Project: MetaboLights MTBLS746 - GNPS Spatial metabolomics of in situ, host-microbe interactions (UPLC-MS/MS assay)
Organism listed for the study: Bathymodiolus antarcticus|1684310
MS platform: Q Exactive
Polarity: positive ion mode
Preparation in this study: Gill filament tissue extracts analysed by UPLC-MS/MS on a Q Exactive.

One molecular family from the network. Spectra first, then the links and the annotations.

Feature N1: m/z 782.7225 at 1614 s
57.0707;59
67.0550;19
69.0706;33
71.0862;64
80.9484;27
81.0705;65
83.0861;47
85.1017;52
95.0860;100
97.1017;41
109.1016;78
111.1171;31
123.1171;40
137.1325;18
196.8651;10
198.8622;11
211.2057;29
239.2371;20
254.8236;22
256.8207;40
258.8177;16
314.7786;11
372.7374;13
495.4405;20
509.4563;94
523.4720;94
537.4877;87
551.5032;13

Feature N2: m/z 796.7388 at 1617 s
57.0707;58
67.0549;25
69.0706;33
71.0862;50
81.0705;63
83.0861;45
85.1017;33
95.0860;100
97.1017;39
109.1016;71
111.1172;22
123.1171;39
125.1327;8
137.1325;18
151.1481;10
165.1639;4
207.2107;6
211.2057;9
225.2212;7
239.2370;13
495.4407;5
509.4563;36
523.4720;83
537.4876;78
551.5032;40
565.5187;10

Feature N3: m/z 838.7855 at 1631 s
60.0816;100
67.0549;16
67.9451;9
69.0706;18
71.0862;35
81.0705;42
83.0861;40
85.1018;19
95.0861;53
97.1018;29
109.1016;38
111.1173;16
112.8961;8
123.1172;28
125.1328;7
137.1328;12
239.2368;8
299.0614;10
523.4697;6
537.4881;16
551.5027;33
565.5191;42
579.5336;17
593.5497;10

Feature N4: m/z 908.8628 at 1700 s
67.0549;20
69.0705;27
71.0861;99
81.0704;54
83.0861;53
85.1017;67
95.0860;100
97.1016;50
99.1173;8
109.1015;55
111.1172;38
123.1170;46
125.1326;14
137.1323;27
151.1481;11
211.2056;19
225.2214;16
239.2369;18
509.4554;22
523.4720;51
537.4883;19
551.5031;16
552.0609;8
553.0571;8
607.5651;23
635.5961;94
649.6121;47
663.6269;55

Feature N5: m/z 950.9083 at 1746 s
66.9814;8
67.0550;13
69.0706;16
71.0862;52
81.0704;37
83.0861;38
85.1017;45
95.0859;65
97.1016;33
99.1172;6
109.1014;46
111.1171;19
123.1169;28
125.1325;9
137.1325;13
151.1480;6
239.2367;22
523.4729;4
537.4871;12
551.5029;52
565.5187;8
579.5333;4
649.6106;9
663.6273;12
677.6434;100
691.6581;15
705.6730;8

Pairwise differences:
N5 - N4: 42.0455 (+C3H6)
N5 - N2: 154.1694 (+C11H22)
N5 - N3: 112.1228 (+C8H16)
N2 - N1: 14.0163 (+CH2)

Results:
N5: [M+NH4]+ of TG 57:0, C60H116O6 (rule-based lipid annotation). Sum composition; the individual chains are not resolved.
N4: triacylglycerol; TG 54:0; C57H110O6; [M+NH4]+.
N2: triacylglycerol; TG 46:0; C49H94O6; [M+NH4]+.
N3: The ion is C52H104NO6+. Estimated probability 0.98.
N1: triacylglycerol; TG 45:0; C48H92O6; [M+NH4]+.
